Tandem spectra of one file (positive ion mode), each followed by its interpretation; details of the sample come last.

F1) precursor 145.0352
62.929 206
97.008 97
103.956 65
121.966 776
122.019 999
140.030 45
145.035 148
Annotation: No annotation. Retention time: 4.0 min.

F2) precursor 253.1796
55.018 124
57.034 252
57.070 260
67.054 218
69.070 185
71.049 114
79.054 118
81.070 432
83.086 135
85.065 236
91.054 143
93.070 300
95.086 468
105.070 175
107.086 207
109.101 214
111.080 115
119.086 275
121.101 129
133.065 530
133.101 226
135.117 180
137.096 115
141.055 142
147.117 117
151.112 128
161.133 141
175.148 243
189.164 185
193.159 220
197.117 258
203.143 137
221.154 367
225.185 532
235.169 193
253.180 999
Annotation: The ion is C15H25O3+. Retention time: 4.0 min.
Peak assignments: 55.018 C3H3O+; 57.034 C3H5O+; 57.070 C4H9+; 67.054 C5H7+; 69.070 C5H9+; 71.049 C4H7O+; 79.054 C6H7+; 81.070 C6H9+; 83.086 C6H11+; 85.065 C5H9O+; 91.054 C7H7+; 93.070 C7H9+; 95.086 C7H11+; 105.070 C8H9+; 107.086 C8H11+; 109.101 C8H13+; 111.080 C7H11O+; 119.086 C9H11+; 121.101 C9H13+; 133.065 C9H9O+; 133.101 C10H13+; 135.117 C10H15+; 137.096 C9H13O+; 141.055 C7H9O3+; 147.117 C11H15+; 151.112 C10H15O+; 161.133 C12H17+ (C3H8O3 lost); 175.148 C13H19+ (C2H6O3 lost); 189.164 C14H21+ (CH2O2 + H2O lost); 193.159 C13H21O+ (C2H4O2 lost); 197.117 C11H17O3+ (C4H8 lost); 203.143 C14H19O+ (CH6O2 lost); 221.154 C14H21O2+ (CH4O lost); 225.185 C14H25O2+ (CO lost); 235.169 C15H23O2+ (H2O lost); 253.180 precursor

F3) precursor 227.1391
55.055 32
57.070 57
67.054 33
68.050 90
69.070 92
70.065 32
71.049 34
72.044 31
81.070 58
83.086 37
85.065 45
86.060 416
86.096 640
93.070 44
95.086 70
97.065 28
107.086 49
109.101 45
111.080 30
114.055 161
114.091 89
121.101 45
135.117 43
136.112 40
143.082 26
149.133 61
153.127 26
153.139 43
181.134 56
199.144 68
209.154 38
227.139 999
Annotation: Formula C11H18N2O3, ion [M+H]+. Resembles cyclo(L-Leu-L-4-Hyp) (CC(C)CC1NC(=O)C2CC(O)CN2C1=O) but not peak for peak; possibly an isomer. Compound class: Organic acids and derivatives > Carboxylic acids and derivatives. Retention time: 4.1 min.
Peak assignments: 68.050 C4H6N+; 86.060 C4H8NO+; 86.096 C5H12N+; 114.055 C5H8NO2+; 114.091 C6H12NO+; 136.112 C9H14N+ (C2H5NO3 lost); 143.082 C6H11N2O2+ (C5H8O lost); 153.139 C9H17N2+ (C2H2O3 lost); 181.134 C10H17N2O+ (CH2O2 lost); 199.144 C10H19N2O2+ (CO lost); 227.139 precursor

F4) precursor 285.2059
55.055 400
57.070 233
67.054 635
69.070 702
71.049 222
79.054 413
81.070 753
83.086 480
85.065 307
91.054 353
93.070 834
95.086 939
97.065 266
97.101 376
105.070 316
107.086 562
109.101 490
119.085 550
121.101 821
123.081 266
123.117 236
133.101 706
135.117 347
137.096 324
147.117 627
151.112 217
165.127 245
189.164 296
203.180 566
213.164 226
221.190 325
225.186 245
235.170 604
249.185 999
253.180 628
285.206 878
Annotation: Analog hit: Acaranoic acid | CCCCCCCCCCC1CC(C(=O)O)C(C)C(=O)O1 | [M+H]+ | delta -14.0157 | -CH2. (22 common, 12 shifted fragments) That gives C16H28O4 ([M+H]+). The scaffold is a hypothesis. Retention time: 4.1 min.
Peak assignments: 55.055 C4H7+; 57.070 C4H9+; 67.054 C5H7+; 69.070 C5H9+; 79.054 C6H7+; 81.070 C6H9+; 83.086 C6H11+; 91.054 C7H7+; 93.070 C7H9+; 95.086 C7H11+; 97.101 C7H13+; 105.070 C8H9+; 107.086 C8H11+; 109.101 C8H13+; 119.085 C9H11+; 121.101 C9H13+; 123.081 C8H11O+; 123.117 C9H15+; 133.101 C10H13+; 135.117 C10H15+; 137.096 C9H13O+; 147.117 C11H15+; 189.164 C14H21+ (C2H8O4 lost); 203.180 C15H23+ (CH6O4 lost); 221.190 C15H25O+ (CH2O2 + H2O lost); 249.185 C16H25O2+ (2 H2O lost); 285.206 precursor

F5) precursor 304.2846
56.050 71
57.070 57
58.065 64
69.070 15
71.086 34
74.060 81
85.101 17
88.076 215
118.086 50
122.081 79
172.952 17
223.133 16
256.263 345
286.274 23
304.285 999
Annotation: The ion is C17H38NO3+. Class: Organonitrogen compounds. Retention time: 4.1 min.
Peak assignments: 56.050 C3H6N+; 57.070 C4H9+; 58.065 C3H8N+; 69.070 C5H9+; 71.086 C5H11+; 74.060 C3H8NO+; 85.101 C6H13+; 88.076 C4H10NO+; 118.086 C5H12NO2+; 122.081 C4H12NO3+; 256.263 C16H34NO+ (CH4O2 lost); 286.274 C17H36NO2+ (H2O lost); 304.285 precursor

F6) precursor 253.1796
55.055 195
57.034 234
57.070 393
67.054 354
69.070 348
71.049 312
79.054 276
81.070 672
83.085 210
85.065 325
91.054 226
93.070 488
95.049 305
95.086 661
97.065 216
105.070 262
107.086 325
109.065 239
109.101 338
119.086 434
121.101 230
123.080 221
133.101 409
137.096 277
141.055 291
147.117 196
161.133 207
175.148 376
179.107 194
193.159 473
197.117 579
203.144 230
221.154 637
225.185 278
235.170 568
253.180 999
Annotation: The ion is C15H25O3+. Retention time: 4.1 min.
Peak assignments: 55.055 C4H7+; 57.034 C3H5O+; 57.070 C4H9+; 67.054 C5H7+; 69.070 C5H9+; 71.049 C4H7O+; 79.054 C6H7+; 81.070 C6H9+; 83.085 C6H11+; 85.065 C5H9O+; 91.054 C7H7+; 93.070 C7H9+; 95.049 C6H7O+; 95.086 C7H11+; 97.065 C6H9O+; 105.070 C8H9+; 107.086 C8H11+; 109.065 C7H9O+; 109.101 C8H13+; 119.086 C9H11+; 121.101 C9H13+; 123.080 C8H11O+; 133.101 C10H13+; 137.096 C9H13O+; 141.055 C7H9O3+; 147.117 C11H15+; 161.133 C12H17+ (C3H8O3 lost); 175.148 C13H19+ (C2H6O3 lost); 179.107 C11H15O2+ (C4H10O lost); 193.159 C13H21O+ (C2H4O2 lost); 197.117 C11H17O3+ (C4H8 lost); 203.144 C14H19O+ (CH6O2 lost); 221.154 C14H21O2+ (CH4O lost); 225.185 C14H25O2+ (CO lost); 235.170 C15H23O2+ (H2O lost); 253.180 precursor

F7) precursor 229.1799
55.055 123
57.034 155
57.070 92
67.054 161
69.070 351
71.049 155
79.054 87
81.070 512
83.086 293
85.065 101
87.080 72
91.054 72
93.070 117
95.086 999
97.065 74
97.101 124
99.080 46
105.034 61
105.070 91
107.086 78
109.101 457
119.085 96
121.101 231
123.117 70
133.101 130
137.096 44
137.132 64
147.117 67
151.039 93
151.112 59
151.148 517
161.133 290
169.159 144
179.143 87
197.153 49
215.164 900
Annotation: Likely formula C13H24O3 ([M+H]+, ion C13H25O3+). Class: Fatty Acyls. Retention time: 4.1 min.
Peak assignments: 55.055 C4H7+; 57.034 C3H5O+; 57.070 C4H9+; 67.054 C5H7+; 69.070 C5H9+; 71.049 C4H7O+; 79.054 C6H7+; 81.070 C6H9+; 83.086 C6H11+; 85.065 C5H9O+; 87.080 C5H11O+; 91.054 C7H7+; 93.070 C7H9+; 95.086 C7H11+; 97.065 C6H9O+; 97.101 C7H13+; 99.080 C6H11O+; 105.070 C8H9+; 107.086 C8H11+; 109.101 C8H13+; 119.085 C9H11+; 121.101 C9H13+; 123.117 C9H15+; 133.101 C10H13+ (C3H12O3 lost); 137.132 C10H17+ (C3H8O3 lost); 147.117 C11H15+ (C2H10O3 lost); 151.112 C10H15O+ (C3H10O2 lost); 151.148 C11H19+ (C2H6O3 lost); 161.133 C12H17+ (CH8O3 lost); 169.159 C11H21O+ (C2H4O2 lost); 179.143 C12H19O+ (CH6O2 lost); 197.153 C12H21O2+ (CH4O lost); 215.164 C12H23O3+ (CH2 lost)

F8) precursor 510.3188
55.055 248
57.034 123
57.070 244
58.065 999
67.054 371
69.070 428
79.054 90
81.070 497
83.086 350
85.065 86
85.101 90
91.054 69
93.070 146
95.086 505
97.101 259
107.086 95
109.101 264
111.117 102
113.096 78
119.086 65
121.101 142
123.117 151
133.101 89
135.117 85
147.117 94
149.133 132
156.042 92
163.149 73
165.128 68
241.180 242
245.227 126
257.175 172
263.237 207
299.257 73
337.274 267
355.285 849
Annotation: Likely formula C24H48NO8P ([M+H]+, ion C24H49NO8P+). Class: Glycerophospholipids. This ion alone may not settle the call. Retention time: 4.1 min.
Peak assignments: 55.055 C4H7+; 57.034 C3H5O+; 57.070 C4H9+; 58.065 C3H8N+; 67.054 C5H7+; 69.070 C5H9+; 79.054 C6H7+; 81.070 C6H9+; 83.086 C6H11+; 85.065 C5H9O+; 85.101 C6H13+; 91.054 C7H7+; 93.070 C7H9+; 95.086 C7H11+; 97.101 C7H13+; 107.086 C8H11+; 109.101 C8H13+; 111.117 C8H15+; 113.096 C7H13O+; 119.086 C9H11+; 121.101 C9H13+; 123.117 C9H15+; 133.101 C10H13+; 135.117 C10H15+; 147.117 C11H15+; 149.133 C11H17+; 156.042 C3H11NO4P+; 163.149 C12H19+; 165.128 C11H17O+; 241.180 C14H25O3+; 245.227 C18H29+; 257.175 C14H25O4+; 263.237 C18H31O+; 299.257 C18H35O3+; 337.274 C21H37O3+; 355.285 C21H39O4+

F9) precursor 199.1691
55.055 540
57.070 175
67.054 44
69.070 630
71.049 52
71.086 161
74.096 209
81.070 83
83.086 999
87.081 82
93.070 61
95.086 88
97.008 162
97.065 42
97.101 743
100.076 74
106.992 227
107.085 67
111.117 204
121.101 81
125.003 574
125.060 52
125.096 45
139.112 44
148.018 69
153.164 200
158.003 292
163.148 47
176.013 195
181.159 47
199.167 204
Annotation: The ion is C12H23O2+. Retention time: 4.2 min.
Peak assignments: 55.055 C4H7+; 57.070 C4H9+; 67.054 C5H7+; 69.070 C5H9+; 71.049 C4H7O+; 71.086 C5H11+; 81.070 C6H9+; 83.086 C6H11+; 87.081 C5H11O+; 93.070 C7H9+; 95.086 C7H11+; 97.065 C6H9O+; 97.101 C7H13+; 107.085 C8H11+ (C4H12O2 lost); 111.117 C8H15+ (C4H8O2 lost); 121.101 C9H13+ (C3H10O2 lost); 125.096 C8H13O+ (C4H10O lost); 139.112 C9H15O+ (C3H8O lost); 153.164 C11H21+ (CH2O2 lost); 163.148 C12H19+ (2 H2O lost); 181.159 C12H21O+ (H2O lost); 199.167 precursor

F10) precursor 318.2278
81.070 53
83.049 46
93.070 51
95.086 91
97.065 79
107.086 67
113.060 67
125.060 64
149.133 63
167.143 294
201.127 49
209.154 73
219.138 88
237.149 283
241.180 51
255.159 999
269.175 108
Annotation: Likely formula C16H28O5 ([M+NH4]+, ion C16H32NO5+). Retention time: 4.2 min.
Candidates for C16H28O5 [M+NH4]+, with the chance of each: dimethyl 3-oxotetradecanedioate, COC(=O)CCCCCCCCCCC(=O)CC(=O)OC (0.33); other (0.67)
Peak assignments: 81.070 C6H9+; 83.049 C5H7O+; 93.070 C7H9+; 95.086 C7H11+; 97.065 C6H9O+; 107.086 C8H11+; 113.060 C6H9O2+; 125.060 C7H9O2+; 149.133 C11H17+; 167.143 C11H19O+; 201.127 C14H17O+; 209.154 C13H21O2+; 219.138 C14H19O2+ (C2H13NO3 lost); 237.149 C14H21O3+ (C2H11NO2 lost); 241.180 C14H25O3+ (C2H7NO2 lost); 255.159 C14H23O4+ (C2H9NO lost); 269.175 C15H25O4+ (CH7NO lost)

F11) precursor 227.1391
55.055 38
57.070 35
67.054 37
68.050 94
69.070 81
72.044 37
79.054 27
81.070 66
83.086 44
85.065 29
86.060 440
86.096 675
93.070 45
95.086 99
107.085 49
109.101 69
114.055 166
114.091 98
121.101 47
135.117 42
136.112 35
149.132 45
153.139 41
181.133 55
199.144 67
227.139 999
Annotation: [M+H]+ of C11H18N2O3. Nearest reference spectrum cyclo(L-Leu-L-4-Hyp), CC(C)CC1NC(=O)C2CC(O)CN2C1=O; the fit is partial, so an isomer is as likely. (Organic acids and derivatives > Carboxylic acids and derivatives). Retention time: 4.2 min.
Peak assignments: 68.050 C4H6N+; 86.060 C4H8NO+; 86.096 C5H12N+; 114.055 C5H8NO2+; 114.091 C6H12NO+; 136.112 C9H14N+ (C2H5NO3 lost); 153.139 C9H17N2+ (C2H2O3 lost); 181.133 C10H17N2O+ (CH2O2 lost); 199.144 C10H19N2O2+ (CO lost); 227.139 precursor

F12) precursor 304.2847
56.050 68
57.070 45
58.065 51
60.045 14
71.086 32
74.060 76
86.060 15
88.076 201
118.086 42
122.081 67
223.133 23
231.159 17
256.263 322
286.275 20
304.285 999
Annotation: The ion is C17H38NO3+. Class: Organonitrogen compounds. Retention time: 4.2 min.
Peak assignments: 56.050 C3H6N+; 57.070 C4H9+; 58.065 C3H8N+; 60.045 C2H6NO+; 71.086 C5H11+; 74.060 C3H8NO+; 86.060 C4H8NO+; 88.076 C4H10NO+; 118.086 C5H12NO2+; 122.081 C4H12NO3+; 256.263 C16H34NO+ (CH4O2 lost); 286.275 C17H36NO2+ (H2O lost); 304.285 precursor

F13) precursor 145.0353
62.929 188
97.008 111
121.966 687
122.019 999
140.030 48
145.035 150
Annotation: Unassigned. Retention time: 4.2 min.

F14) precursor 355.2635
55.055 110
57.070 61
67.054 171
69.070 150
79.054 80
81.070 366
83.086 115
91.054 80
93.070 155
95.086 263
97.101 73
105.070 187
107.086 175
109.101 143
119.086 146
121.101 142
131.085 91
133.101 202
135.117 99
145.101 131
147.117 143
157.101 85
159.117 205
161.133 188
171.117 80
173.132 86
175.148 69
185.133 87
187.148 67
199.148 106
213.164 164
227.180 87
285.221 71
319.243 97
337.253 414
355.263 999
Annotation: The ion is C24H35O2+. Class: Steroids and steroid derivatives. Possibly formed in the source. Retention time: 4.2 min.
Peak assignments: 55.055 C4H7+; 57.070 C4H9+; 67.054 C5H7+; 69.070 C5H9+; 79.054 C6H7+; 81.070 C6H9+; 83.086 C6H11+; 91.054 C7H7+; 93.070 C7H9+; 95.086 C7H11+; 97.101 C7H13+; 105.070 C8H9+; 107.086 C8H11+; 109.101 C8H13+; 119.086 C9H11+; 121.101 C9H13+; 131.085 C10H11+; 133.101 C10H13+; 135.117 C10H15+; 145.101 C11H13+; 147.117 C11H15+; 157.101 C12H13+; 159.117 C12H15+; 161.133 C12H17+; 171.117 C13H15+; 173.132 C13H17+; 175.148 C13H19+; 185.133 C14H17+; 187.148 C14H19+; 199.148 C15H19+; 213.164 C16H21+; 227.180 C17H23+; 285.221 C20H29O+ (C4H6O lost); 319.243 C24H31+ (2 H2O lost); 337.253 C24H33O+ (H2O lost); 355.263 precursor

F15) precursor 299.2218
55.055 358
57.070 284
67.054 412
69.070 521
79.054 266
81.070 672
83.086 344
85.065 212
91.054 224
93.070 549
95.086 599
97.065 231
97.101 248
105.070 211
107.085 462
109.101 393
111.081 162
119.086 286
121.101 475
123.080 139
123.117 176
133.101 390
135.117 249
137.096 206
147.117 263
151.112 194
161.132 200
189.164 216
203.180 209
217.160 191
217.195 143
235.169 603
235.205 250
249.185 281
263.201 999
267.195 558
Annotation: The ion is C17H31O4+. Retention time: 4.2 min.
Peak assignments: 55.055 C4H7+; 57.070 C4H9+; 67.054 C5H7+; 69.070 C5H9+; 79.054 C6H7+; 81.070 C6H9+; 83.086 C6H11+; 85.065 C5H9O+; 91.054 C7H7+; 93.070 C7H9+; 95.086 C7H11+; 97.065 C6H9O+; 97.101 C7H13+; 105.070 C8H9+; 107.085 C8H11+; 109.101 C8H13+; 111.081 C7H11O+; 119.086 C9H11+; 121.101 C9H13+; 123.080 C8H11O+; 123.117 C9H15+; 133.101 C10H13+; 135.117 C10H15+; 137.096 C9H13O+; 147.117 C11H15+; 151.112 C10H15O+; 161.132 C12H17+; 189.164 C14H21+; 203.180 C15H23+ (C2H8O4 lost); 217.160 C15H21O+ (C2H10O3 lost); 217.195 C16H25+ (CH6O4 lost); 235.169 C15H23O2+ (C2H8O2 lost); 235.205 C16H27O+ (CH2O2 + H2O lost); 249.185 C16H25O2+ (CH6O2 lost); 263.201 C17H27O2+ (2 H2O lost); 267.195 C16H27O3+ (CH4O lost)

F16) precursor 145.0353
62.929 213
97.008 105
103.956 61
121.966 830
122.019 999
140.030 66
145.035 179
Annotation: No annotation. Retention time: 4.4 min.

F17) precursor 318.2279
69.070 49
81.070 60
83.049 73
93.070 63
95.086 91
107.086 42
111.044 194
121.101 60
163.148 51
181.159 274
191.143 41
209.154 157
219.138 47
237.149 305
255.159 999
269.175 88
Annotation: Likely formula C16H28O5 ([M+NH4]+, ion C16H32NO5+). Retention time: 4.4 min.
Peak assignments: 69.070 C5H9+; 81.070 C6H9+; 83.049 C5H7O+; 93.070 C7H9+; 95.086 C7H11+; 107.086 C8H11+; 111.044 C6H7O2+; 121.101 C9H13+; 163.148 C12H19+; 181.159 C12H21O+; 191.143 C13H19O+; 209.154 C13H21O2+; 219.138 C14H19O2+ (C2H13NO3 lost); 237.149 C14H21O3+ (C2H11NO2 lost); 255.159 C14H23O4+ (C2H9NO lost); 269.175 C15H25O4+ (CH7NO lost)

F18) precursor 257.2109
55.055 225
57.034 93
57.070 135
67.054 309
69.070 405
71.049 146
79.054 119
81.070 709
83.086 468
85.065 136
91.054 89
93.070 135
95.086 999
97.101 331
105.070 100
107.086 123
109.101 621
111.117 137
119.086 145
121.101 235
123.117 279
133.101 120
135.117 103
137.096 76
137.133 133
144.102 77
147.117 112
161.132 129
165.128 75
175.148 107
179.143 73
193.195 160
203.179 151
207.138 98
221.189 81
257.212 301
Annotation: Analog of Neodihydroprotolichesterinic acid (CC1C(=O)OC(CCCCCCCCCC(C)(C)C)C1C(=O)O); mass difference -70.0419, -C4H6O. 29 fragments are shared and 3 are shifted. Formula C15H28O3, [M+H]+. Treat the relationship as a lead only. Retention time: 4.4 min.
Peak assignments: 55.055 C4H7+; 57.070 C4H9+; 67.054 C5H7+; 69.070 C5H9+; 79.054 C6H7+; 81.070 C6H9+; 83.086 C6H11+; 91.054 C7H7+; 93.070 C7H9+; 95.086 C7H11+; 97.101 C7H13+; 105.070 C8H9+; 107.086 C8H11+; 109.101 C8H13+; 111.117 C8H15+; 119.086 C9H11+; 121.101 C9H13+; 123.117 C9H15+; 133.101 C10H13+; 135.117 C10H15+; 137.096 C9H13O+; 137.133 C10H17+; 161.132 C12H17+ (C3H12O3 lost); 175.148 C13H19+ (C2H10O3 lost); 193.195 C14H25+ (CH2O2 + H2O lost); 203.179 C15H23+ (3 H2O lost); 221.189 C15H25O+ (2 H2O lost); 257.212 precursor

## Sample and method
Source: Labrenzia alba
MS platform: Q Exactive Plus
Preparation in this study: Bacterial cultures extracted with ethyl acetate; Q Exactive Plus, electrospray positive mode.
This injection: method: Q Exactive Plus, positive ESI; extract: ethyl acetate; material: bacterial culture extract from marine coral isolate
Dataset: 18 Bacterial Strains 03092020
Keywords: marine, bacteria
Repository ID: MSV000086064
